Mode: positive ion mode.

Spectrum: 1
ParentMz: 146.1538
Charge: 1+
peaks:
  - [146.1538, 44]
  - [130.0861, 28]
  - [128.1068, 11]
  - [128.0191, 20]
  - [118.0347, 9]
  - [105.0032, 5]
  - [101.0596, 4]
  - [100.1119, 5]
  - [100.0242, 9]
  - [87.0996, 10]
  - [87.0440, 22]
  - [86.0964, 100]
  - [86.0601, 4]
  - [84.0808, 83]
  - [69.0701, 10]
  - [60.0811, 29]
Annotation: Ion formula C8H20NO+; adduct and structure open. It comes off at 0.3 min.
Peak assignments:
146.1538: C8H20NO+ precursor
100.1119: C6H14N+
86.0964: C5H12N+
84.0808: C5H10N+
69.0701: C5H9+
60.0811: C3H10N+
Possible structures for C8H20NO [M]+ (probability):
39% 2-hydroxypentyl(trimethyl)azanium, CCCC(O)C[N+](C)(C)C
19% 5-hydroxypentyl(trimethyl)azanium, C[N+](C)(C)CCCCCO
5% (3-hydroxy-2-methylbutyl)-trimethylazanium, CC(O)C(C)C[N+](C)(C)C
37% not listed

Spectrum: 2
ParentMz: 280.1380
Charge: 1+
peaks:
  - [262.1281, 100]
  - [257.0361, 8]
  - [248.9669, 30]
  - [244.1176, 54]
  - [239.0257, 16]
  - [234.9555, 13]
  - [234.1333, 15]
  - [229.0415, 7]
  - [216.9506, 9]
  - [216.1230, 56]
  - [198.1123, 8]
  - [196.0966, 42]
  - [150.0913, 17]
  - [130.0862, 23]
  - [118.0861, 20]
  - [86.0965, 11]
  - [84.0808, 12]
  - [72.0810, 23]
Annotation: C11H22NO7+; most likely C11H21NO7 as [M+H]+. No structure assigned. It comes off at 0.4 min.
Peak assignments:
262.1281: C11H20NO6+
244.1176: C11H18NO5+
234.1333: C10H20NO5+
216.1230: C10H18NO4+
198.1123: C10H16NO3+
196.0966: C10H14NO3+
150.0913: C9H12NO+
130.0862: C6H12NO2+
118.0861: C5H12NO2+
86.0965: C5H12N+
84.0808: C5H10N+
72.0810: C4H10N+
Possible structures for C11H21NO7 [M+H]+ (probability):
10% CC(C)C(NCC(=O)C(O)C(O)C(O)CO)C(=O)O
8% N-(1-Deoxy-1-fructosyl)valine, CC(C)C(NCC1(O)OC(CO)C(O)C1O)C(=O)O
3% N-(1-deoxy-fructopyranos-1-yl)-valine betaine, CC(C)C(NCC1(O)OCC(O)C(O)C1O)C(=O)O
79% not listed

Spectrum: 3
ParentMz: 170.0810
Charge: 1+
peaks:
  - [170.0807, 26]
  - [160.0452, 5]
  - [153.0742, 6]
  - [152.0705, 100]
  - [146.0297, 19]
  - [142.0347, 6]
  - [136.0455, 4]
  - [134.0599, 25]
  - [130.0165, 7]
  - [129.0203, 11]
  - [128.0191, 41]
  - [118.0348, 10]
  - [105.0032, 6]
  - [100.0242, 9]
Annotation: C8H12NO3+; most likely C8H11NO3 as [M+H]+. No structure assigned. It comes off at 0.4 min.
Peak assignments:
170.0807: C8H12NO3+ precursor
152.0705: C8H10NO2+
134.0599: C8H8NO+

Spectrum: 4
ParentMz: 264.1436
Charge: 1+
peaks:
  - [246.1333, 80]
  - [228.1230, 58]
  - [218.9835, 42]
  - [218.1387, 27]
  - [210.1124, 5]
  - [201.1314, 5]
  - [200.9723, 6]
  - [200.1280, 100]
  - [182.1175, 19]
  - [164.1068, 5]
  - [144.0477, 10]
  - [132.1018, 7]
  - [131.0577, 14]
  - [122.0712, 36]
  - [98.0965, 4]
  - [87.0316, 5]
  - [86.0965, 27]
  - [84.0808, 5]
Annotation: C11H22NO6+; most likely C11H21NO6 as [M+H]+. No structure assigned. It comes off at 0.4 min.
Peak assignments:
246.1333: C11H20NO5+
228.1230: C11H18NO4+
218.1387: C10H20NO4+
210.1124: C11H16NO3+
200.1280: C10H18NO3+
182.1175: C10H16NO2+
164.1068: C10H14NO+
132.1018: C6H14NO2+
98.0965: C6H12N+
86.0965: C5H12N+
84.0808: C5H10N+
Possible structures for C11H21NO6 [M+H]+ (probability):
19% CC(C)CC(NCC(=O)C(O)C(O)CO)C(=O)O
6% CC(C)CC(NCC1(O)OCC(O)C1O)C(=O)O (in silico)
75% not listed

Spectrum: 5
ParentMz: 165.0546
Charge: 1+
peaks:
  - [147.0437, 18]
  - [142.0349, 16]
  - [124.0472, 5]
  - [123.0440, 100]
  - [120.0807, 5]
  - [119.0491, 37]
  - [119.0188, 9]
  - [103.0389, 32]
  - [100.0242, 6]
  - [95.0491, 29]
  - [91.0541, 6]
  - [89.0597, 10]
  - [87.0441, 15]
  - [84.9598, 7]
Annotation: Ion formula C9H9O3+; adduct and structure open. It comes off at 0.4 min.
Peak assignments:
147.0437: C9H7O2+
123.0440: C7H7O2+
119.0491: C8H7O+
95.0491: C6H7O+
91.0541: C7H7+

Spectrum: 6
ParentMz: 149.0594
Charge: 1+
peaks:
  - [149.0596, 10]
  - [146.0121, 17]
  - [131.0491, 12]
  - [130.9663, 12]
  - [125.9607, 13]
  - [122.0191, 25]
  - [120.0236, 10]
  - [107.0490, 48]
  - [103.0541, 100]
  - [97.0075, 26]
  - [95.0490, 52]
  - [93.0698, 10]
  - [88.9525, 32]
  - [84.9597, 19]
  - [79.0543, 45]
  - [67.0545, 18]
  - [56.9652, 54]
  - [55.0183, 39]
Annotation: Ion formula C9H9O2+; adduct and structure open. It comes off at 0.5 min.
Peak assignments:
149.0596: C9H9O2+ precursor
131.0491: C9H7O+
107.0490: C7H7O+
103.0541: C8H7+
95.0490: C6H7O+
93.0698: C7H9+
79.0543: C6H7+
67.0545: C5H7+
55.0183: C3H3O+

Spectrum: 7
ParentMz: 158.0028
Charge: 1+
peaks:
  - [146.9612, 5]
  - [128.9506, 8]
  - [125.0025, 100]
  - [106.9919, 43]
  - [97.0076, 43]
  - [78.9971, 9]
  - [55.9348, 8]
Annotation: No annotation. It comes off at 0.6 min.

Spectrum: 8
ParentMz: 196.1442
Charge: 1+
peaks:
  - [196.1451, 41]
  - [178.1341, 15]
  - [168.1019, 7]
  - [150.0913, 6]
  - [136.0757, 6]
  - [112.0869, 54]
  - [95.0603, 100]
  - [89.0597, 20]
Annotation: C10H18N3O+; most likely C10H17N3O as [M+H]+. No structure assigned. Class: Fatty Acyls. It comes off at 0.8 min.
Peak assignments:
196.1451: C10H18N3O+ precursor
178.1341: C10H16N3+
150.0913: C9H12NO+
136.0757: C8H10NO+
112.0869: C5H10N3+
95.0603: C5H7N2+

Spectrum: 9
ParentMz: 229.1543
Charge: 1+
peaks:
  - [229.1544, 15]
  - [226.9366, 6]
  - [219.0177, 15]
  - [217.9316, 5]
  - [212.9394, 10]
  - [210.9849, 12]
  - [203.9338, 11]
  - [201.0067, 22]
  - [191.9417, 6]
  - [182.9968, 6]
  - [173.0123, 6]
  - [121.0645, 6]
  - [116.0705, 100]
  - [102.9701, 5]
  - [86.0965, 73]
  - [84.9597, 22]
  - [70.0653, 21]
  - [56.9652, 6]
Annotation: C11H21N2O3+; most likely C11H20N2O3 as [M+H]+. No structure assigned. It comes off at 0.9 min.
Peak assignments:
229.1544: C11H21N2O3+ precursor
121.0645: C8H9O+
116.0705: C5H10NO2+
86.0965: C5H12N+
70.0653: C4H8N+
Possible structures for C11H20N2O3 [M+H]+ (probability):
34% H-Ile-Pro-OH, CCC(C)C(N)C(=O)N1CCCC1C(=O)O
12% Leucylproline, CC(C)CC(N)C(=O)N1CCCC1C(=O)O
54% not listed

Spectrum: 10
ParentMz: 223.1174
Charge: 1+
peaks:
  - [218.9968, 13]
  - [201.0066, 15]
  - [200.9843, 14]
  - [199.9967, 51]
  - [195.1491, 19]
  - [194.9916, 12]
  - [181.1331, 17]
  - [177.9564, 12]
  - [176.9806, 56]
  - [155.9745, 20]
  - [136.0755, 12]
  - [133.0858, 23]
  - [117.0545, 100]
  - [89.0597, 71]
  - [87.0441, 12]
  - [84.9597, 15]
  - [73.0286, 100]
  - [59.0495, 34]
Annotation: C9H19O6+; most likely C9H18O6 as [M+H]+. No structure assigned. It comes off at 0.9 min.
Peak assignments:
117.0545: C5H9O3+
89.0597: C4H9O2+
87.0441: C4H7O2+
73.0286: C3H5O2+
59.0495: C3H7O+
Possible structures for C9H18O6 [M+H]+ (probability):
8% methyl 2-[2-[2-(2-hydroxyethoxy)ethoxy]ethoxy]acetate, COC(=O)COCCOCCOCCO
6% 2-[2-(2-hydroxyethoxy)ethoxy]ethyl 2-methoxyacetate, COCC(=O)OCCOCCOCCO
86% not listed

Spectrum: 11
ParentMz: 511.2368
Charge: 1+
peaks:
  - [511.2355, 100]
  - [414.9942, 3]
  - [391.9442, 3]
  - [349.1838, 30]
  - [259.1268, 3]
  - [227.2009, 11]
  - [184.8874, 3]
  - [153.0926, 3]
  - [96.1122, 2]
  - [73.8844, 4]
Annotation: Unassigned. It comes off at 1.1 min.

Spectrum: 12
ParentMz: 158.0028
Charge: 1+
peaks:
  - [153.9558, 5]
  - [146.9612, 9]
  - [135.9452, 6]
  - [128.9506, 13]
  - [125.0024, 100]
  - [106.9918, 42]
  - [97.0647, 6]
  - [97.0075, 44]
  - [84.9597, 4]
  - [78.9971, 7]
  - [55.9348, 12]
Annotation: Not annotated. It comes off at 1.6 min.

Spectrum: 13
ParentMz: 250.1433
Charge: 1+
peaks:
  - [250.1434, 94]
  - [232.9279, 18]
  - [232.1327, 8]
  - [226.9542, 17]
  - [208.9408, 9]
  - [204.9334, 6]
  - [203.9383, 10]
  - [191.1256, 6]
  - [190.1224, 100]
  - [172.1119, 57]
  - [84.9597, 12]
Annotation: Ion formula C14H20NO3+; adduct and structure open. It comes off at 2.1 min.
Peak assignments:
250.1434: C14H20NO3+ precursor
232.1327: C14H18NO2+
190.1224: C12H16NO+
172.1119: C12H14N+

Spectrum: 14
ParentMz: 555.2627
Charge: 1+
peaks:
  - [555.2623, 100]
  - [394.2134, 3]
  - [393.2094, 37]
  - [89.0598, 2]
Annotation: C22H44NaO14+; most likely C22H44O14 as [M+Na]+. No structure assigned. Another ion of the same compound would help confirm this. It comes off at 2.2 min.
Peak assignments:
555.2623: C22H44NaO14+ precursor
393.2094: C16H34NaO9+
89.0598: C4H9O2+

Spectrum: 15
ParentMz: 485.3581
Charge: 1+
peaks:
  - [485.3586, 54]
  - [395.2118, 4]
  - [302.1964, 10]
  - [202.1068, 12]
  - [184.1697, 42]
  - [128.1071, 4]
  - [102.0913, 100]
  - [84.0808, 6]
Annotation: C26H49N2O6+; most likely C26H48N2O6 as [M+H]+. No structure assigned. It comes off at 2.2 min.
Peak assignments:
485.3586: C26H49N2O6+ precursor
302.1964: C15H28NO5+
202.1068: C9H16NO4+
184.1697: C11H22NO+
128.1071: C7H14NO+
102.0913: C5H12NO+
84.0808: C5H10N+
Possible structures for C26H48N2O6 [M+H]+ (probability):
49% CC1(C)CC(OC(=O)CCC(=O)OC2CC(C)(C)N(CCO)C(C)(C)C2)CC(C)(C)N1CCO
5% CCON1C(C)(C)CC(OC(=O)CCC(=O)OC2CC(C)(C)N(OCC)C(C)(C)C2)CC1(C)C
46% not listed

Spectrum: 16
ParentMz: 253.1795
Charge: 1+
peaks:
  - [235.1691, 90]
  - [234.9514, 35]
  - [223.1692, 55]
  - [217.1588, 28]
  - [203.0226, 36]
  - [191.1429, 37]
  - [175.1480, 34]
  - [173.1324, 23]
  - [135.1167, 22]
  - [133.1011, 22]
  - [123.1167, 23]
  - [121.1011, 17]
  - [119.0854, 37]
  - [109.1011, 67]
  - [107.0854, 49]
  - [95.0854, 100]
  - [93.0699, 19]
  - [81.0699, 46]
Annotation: C15H25O3+; most likely C15H24O3 as [M+H]+. No structure assigned. It comes off at 2.5 min.
Peak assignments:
235.1691: C15H23O2+
223.1692: C14H23O2+
217.1588: C15H21O+
191.1429: C13H19O+
175.1480: C13H19+
173.1324: C13H17+
135.1167: C10H15+
123.1167: C9H15+
121.1011: C9H13+
119.0854: C9H11+
109.1011: C8H13+
107.0854: C8H11+
95.0854: C7H11+
93.0699: C7H9+
81.0699: C6H9+

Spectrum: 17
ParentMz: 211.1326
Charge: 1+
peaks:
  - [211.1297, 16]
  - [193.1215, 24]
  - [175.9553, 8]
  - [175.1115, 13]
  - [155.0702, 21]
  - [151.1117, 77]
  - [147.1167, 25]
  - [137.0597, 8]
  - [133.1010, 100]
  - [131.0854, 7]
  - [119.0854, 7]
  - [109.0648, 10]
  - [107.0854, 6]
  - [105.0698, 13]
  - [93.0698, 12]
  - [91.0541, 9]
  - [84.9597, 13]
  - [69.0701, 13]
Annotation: [M+H]+, C12H18O3, CCC=CCC1C(=O)CCC1CC(=O)O, Jasmonic acid [level 2]. It comes off at 2.6 min.
Peak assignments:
193.1215: C12H17O2+
175.1115: C12H15O+
155.0702: C8H11O3+
151.1117: C10H15O+
147.1167: C11H15+
137.0597: C8H9O2+
131.0854: C10H11+
119.0854: C9H11+
109.0648: C7H9O+
107.0854: C8H11+
105.0698: C8H9+
93.0698: C7H9+
91.0541: C7H7+
69.0701: C5H9+

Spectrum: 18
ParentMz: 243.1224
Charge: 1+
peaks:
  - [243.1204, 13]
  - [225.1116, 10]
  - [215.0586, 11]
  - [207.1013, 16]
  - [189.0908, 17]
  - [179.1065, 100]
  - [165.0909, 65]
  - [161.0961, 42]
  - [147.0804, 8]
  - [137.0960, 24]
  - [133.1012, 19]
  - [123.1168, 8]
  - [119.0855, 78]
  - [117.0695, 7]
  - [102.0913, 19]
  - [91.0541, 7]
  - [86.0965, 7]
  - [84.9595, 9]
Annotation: C12H19O5+; most likely C12H18O5 as [M+H]+. No structure assigned. It comes off at 2.7 min.
Peak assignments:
243.1204: C12H19O5+ precursor
225.1116: C12H17O4+
207.1013: C12H15O3+
189.0908: C12H13O2+
179.1065: C11H15O2+
165.0909: C10H13O2+
161.0961: C11H13O+
147.0804: C10H11O+
137.0960: C9H13O+
123.1168: C9H15+
119.0855: C9H11+
117.0695: C9H9+
91.0541: C7H7+

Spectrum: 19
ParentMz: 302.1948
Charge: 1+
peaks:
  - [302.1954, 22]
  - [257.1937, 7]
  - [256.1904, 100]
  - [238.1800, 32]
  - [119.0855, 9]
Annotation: C15H28NO5+; most likely C15H27NO5 as [M+H]+. No structure assigned. It comes off at 2.7 min.
Peak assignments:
302.1954: C15H28NO5+ precursor
256.1904: C14H26NO3+
238.1800: C14H24NO2+
119.0855: C9H11+

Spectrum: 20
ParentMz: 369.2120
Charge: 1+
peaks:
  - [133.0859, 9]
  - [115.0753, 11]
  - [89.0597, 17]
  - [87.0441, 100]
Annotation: C16H33O9+; most likely C16H32O9 as [M+H]+. No structure assigned. It comes off at 2.8 min.
Peak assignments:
115.0753: C6H11O2+
89.0597: C4H9O2+
87.0441: C4H7O2+
Possible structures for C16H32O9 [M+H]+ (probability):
13% CC(=O)OCCOCCOCCOCCOCCOCCOCCO (in silico)
3% OCCOCCOCCOC=COCCOCCOCCOCCO (in silico)
84% not listed

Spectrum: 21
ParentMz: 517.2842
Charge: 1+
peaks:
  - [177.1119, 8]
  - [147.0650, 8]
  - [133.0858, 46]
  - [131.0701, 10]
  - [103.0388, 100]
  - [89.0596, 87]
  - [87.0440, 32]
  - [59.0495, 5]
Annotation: C22H45O13+ fits the precursor and fragments; [M+H]+ of C22H44O13. Structure not assigned. It comes off at 2.8 min.
Peak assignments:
177.1119: C8H17O4+
147.0650: C6H11O4+
131.0701: C6H11O3+
103.0388: C4H7O3+
89.0596: C4H9O2+
87.0440: C4H7O2+
59.0495: C3H7O+

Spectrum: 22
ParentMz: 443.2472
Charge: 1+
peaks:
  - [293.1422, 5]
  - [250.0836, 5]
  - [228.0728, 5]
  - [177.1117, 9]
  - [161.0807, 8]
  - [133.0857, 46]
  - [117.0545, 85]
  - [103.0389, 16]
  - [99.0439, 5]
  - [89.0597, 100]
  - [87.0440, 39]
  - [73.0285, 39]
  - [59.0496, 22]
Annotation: C19H39O11+; most likely C19H38O11 as [M+H]+. No structure assigned. Class: Carboxylic acids and derivatives. It comes off at 2.9 min.
Peak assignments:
177.1117: C8H17O4+
161.0807: C7H13O4+
117.0545: C5H9O3+
103.0389: C4H7O3+
99.0439: C5H7O2+
89.0597: C4H9O2+
87.0440: C4H7O2+
73.0285: C3H5O2+
59.0496: C3H7O+
Possible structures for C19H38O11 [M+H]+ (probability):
43% COC(=O)COCCOCCOCCOCCOCCOCCOCCOCCO
10% O=C(O)CCOCCOCCOCCOCCOCCOCCOCCOCCO
47% not listed

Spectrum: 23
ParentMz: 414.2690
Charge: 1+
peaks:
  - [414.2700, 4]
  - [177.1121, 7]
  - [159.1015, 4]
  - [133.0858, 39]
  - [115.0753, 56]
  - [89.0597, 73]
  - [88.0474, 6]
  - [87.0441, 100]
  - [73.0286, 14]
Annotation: C18H40NO9+; most likely C18H36O9 as [M+NH4]+. No structure assigned. It comes off at 2.9 min.
Peak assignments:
414.2700: C18H40NO9+ precursor
177.1121: C8H17O4+
159.1015: C8H15O3+
115.0753: C6H11O2+
89.0597: C4H9O2+
87.0441: C4H7O2+
73.0286: C3H5O2+
Possible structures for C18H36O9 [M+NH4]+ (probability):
46% C=COCCOCCOCCOCCOCCOCCOCCOCCO
5% CCCC(=O)OCCOCCOCCOCCOCCOCCOCCO
3% 1,4,7,10,13,16,19,22,25-nonaoxacycloheptacosane, C1COCCOCCOCCOCCOCCOCCOCCOCCO1
46% not listed

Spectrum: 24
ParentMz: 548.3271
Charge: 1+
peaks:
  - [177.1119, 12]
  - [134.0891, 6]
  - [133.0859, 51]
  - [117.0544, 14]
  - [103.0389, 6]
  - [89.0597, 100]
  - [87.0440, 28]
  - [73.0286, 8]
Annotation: C23H50NO13+; most likely C23H46O13 as [M+NH4]+. No structure assigned. It comes off at 3.0 min.
Peak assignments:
177.1119: C8H17O4+
117.0544: C5H9O3+
103.0389: C4H7O3+
89.0597: C4H9O2+
87.0440: C4H7O2+
73.0286: C3H5O2+
Possible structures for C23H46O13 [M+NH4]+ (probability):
20% O=C(O)CCOCCOCCOCCOCCOCCOCCOCCOCCOCCOCCO
12% COC(=O)COCCOCCOCCOCCOCCOCCOCCOCCOCCOCCO
11% O=COCCOCCOCCOCCOCCOCCOCCOCCOCCOCCOCCO (in silico)
57% not listed

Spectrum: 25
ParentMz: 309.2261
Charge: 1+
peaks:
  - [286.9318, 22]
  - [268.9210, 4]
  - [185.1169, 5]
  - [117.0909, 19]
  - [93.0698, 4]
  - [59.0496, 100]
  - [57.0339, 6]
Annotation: C15H33O6+; most likely C15H32O6 as [M+H]+. No structure assigned. Class: Organooxygen compounds. It comes off at 3.4 min.
Peak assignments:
117.0909: C6H13O2+
93.0698: C7H9+
59.0496: C3H7O+
57.0339: C3H5O+
Possible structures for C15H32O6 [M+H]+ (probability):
28% PPG (5), CC(O)COC(C)COC(C)COC(C)COC(C)CO
8% CC(O)COCC(C)OC(C)COCC(C)OC(C)CO
4% CC(O)COC(C)COCC(C)OCC(C)OCC(C)O
3% OCCCOCCCOCCCOCCCOCCCO
57% not listed

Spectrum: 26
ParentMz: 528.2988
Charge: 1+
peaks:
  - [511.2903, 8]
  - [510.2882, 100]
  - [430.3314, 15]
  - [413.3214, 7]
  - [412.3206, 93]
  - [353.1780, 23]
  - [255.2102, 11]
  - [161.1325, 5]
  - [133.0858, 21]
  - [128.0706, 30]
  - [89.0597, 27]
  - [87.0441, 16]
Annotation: C27H46NO7S+; most likely C27H45NO7S as [M+H]+. No structure assigned. It comes off at 3.4 min.
Peak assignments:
510.2882: C27H44NO6S+
430.3314: C27H44NO3+
353.1780: C19H29O4S+
255.2102: C19H27+
161.1325: C12H17+
128.0706: C6H10NO2+
87.0441: C4H7O2+

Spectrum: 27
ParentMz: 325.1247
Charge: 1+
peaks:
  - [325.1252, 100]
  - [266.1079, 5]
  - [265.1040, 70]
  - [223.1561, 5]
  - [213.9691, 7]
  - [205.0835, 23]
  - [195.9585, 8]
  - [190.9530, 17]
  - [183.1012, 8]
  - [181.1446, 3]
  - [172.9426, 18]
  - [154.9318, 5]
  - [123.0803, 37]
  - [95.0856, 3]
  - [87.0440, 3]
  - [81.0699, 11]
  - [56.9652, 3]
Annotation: C14H22NaO7+; most likely C14H22O7 as [M+Na]+. No structure assigned. It comes off at 3.6 min.
Peak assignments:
325.1252: C14H22NaO7+ precursor
265.1040: C12H18NaO5+
205.0835: C10H14NaO3+
183.1012: C10H15O3+
123.0803: C8H11O+
95.0856: C7H11+
87.0440: C4H7O2+
81.0699: C6H9+
Possible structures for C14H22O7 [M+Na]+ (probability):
19% (5,6-diacetyloxy-3,4-dimethyloxan-2-yl)methyl acetate, CC(=O)OCC1OC(OC(C)=O)C(OC(C)=O)C(C)C1C
7% CC(=O)OCC(OC(C)=O)C1CCC(C(C)OC(C)=O)O1
6% (3,6-diacetyloxy-4,5-dimethyloxan-2-yl)methyl acetate, CC(=O)OCC1OC(OC(C)=O)C(C)C(C)C1OC(C)=O
5% (3,4-diacetyloxy-5,6-dimethyloxan-2-yl)methyl acetate, CC(=O)OCC1OC(C)C(C)C(OC(C)=O)C1OC(C)=O
5% (3,5-diacetyloxy-4,6-dimethyloxan-2-yl)methyl acetate, CC(=O)OCC1OC(C)C(OC(C)=O)C(C)C1OC(C)=O
58% not listed

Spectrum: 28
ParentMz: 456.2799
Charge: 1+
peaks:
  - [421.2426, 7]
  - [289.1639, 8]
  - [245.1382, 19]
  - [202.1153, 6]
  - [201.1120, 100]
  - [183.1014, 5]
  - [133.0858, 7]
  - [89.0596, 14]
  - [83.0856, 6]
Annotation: C20H42NO10+; most likely C20H38O10 as [M+NH4]+. No structure assigned. It comes off at 3.6 min.
Peak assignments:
421.2426: C20H37O9+
245.1382: C12H21O5+
201.1120: C10H17O4+
183.1014: C10H15O3+
89.0596: C4H9O2+
83.0856: C6H11+
Possible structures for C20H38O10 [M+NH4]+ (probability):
18% O=C(O)CCCCCCC(=O)OCCOCCOCCOCCOCCOCCO (in silico)
82% not listed

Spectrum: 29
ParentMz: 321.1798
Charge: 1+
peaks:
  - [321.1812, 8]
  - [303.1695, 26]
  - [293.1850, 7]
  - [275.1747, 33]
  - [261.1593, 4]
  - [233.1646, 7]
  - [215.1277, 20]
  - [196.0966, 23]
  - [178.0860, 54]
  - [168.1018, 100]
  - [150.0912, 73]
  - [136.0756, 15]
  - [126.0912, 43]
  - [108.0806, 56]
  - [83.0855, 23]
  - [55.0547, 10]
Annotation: C17H25N2O4+; most likely C17H24N2O4 as [M+H]+. No structure assigned. It comes off at 3.6 min.
Peak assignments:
321.1812: C17H25N2O4+ precursor
303.1695: C17H23N2O3+
293.1850: C16H25N2O3+
275.1747: C16H23N2O2+
261.1593: C15H21N2O2+
233.1646: C14H21N2O+
215.1277: C11H19O4+
196.0966: C10H14NO3+
178.0860: C10H12NO2+
168.1018: C9H14NO2+
150.0912: C9H12NO+
136.0756: C8H10NO+
126.0912: C7H12NO+
108.0806: C7H10N+
83.0855: C6H11+
55.0547: C4H7+

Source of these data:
Sample origin: Homo sapiens
Mass spectrometer: Q Exactive
Study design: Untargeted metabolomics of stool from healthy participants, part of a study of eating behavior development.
Run details: clinical group: healthy; material: stool; method: C18 RP-UHPLC, Q Exactive, positive mode; extract: ethanol-water (9:1)
Title: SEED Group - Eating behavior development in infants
